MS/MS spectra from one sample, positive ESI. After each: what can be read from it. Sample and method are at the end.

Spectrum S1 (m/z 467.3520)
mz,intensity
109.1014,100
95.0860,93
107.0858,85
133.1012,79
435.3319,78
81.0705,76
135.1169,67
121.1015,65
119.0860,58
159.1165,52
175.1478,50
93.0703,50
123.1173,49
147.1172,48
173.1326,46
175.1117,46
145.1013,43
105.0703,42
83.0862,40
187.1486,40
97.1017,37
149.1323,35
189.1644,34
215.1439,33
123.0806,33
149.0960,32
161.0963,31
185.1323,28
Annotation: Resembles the [M+H-H2O]+ spectrum of enoxolone (CC1(C(=O)O)CCC2(C)CCC3(C)C(=CC(=O)C4C5(C)CCC(O)C(C)(C)C5CCC43C)C2C1, m/z 453.3363); the precursor differs by +CH2. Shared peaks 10, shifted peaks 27. That gives C31H47O3+. Suggests one more CH2 (methylated form or homolog). The link is tentative. Retention 721 s.
Fragment ions: m/z 189.1644 C14H21+; m/z 187.1486 C14H19+; m/z 185.1323 C14H17+; m/z 175.1478 C13H19+; m/z 175.1117 C12H15O+; m/z 173.1326 C13H17+; m/z 161.0963 C11H13O+; m/z 159.1165 C12H15+; m/z 149.1323 C11H17+; m/z 149.0960 C10H13O+; m/z 147.1172 C11H15+; m/z 145.1013 C11H13+; m/z 135.1169 C10H15+; m/z 133.1012 C10H13+; m/z 123.1173 C9H15+; m/z 123.0806 C8H11O+; m/z 121.1015 C9H13+; m/z 119.0860 C9H11+; m/z 109.1014 C8H13+; m/z 107.0858 C8H11+; m/z 105.0703 C8H9+; m/z 97.1017 C7H13+; m/z 95.0860 C7H11+; m/z 93.0703 C7H9+; m/z 83.0862 C6H11+; m/z 81.0705 C6H9+

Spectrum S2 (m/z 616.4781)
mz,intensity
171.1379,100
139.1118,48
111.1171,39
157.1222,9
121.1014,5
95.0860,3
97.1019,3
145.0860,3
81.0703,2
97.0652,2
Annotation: Level 4: C34H66NO8+. Retention 723 s.
Fragment ions: m/z 171.1379 C10H19O2+; m/z 157.1222 C9H17O2+; m/z 139.1118 C9H15O+; m/z 121.1014 C9H13+; m/z 111.1171 C8H15+

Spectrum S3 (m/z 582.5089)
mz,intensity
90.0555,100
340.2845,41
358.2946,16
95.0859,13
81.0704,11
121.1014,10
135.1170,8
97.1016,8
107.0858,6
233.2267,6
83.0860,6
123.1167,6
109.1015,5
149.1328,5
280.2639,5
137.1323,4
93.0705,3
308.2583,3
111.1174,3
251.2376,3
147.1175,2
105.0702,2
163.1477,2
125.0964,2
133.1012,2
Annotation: C35H68NO5+; most likely C35H67NO5 as [M+H]+. No structure assigned. Estimated probability 0.98. Retention 730 s.
Ranked candidates for C35H67NO5 [M+H]+: COC(=O)CNC(=O)CC(CCCCCCCCCCCC(C)C)OC(=O)CCCCCCCCCCCC(C)C (in silico), p=0.20; other, p=0.80
Fragment ions: m/z 358.2946 C20H40NO4+; m/z 340.2845 C20H38NO3+; m/z 280.2639 C18H34NO+; m/z 233.2267 C17H29+; m/z 149.1328 C11H17+; m/z 137.1323 C10H17+; m/z 135.1170 C10H15+; m/z 123.1167 C9H15+; m/z 121.1014 C9H13+; m/z 109.1015 C8H13+; m/z 107.0858 C8H11+; m/z 97.1016 C7H13+; m/z 95.0859 C7H11+; m/z 90.0555 C3H8NO2+; m/z 83.0860 C6H11+; m/z 81.0704 C6H9+

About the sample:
Source given for the study: environmental samples
MS platform: Q Exactive
Preparation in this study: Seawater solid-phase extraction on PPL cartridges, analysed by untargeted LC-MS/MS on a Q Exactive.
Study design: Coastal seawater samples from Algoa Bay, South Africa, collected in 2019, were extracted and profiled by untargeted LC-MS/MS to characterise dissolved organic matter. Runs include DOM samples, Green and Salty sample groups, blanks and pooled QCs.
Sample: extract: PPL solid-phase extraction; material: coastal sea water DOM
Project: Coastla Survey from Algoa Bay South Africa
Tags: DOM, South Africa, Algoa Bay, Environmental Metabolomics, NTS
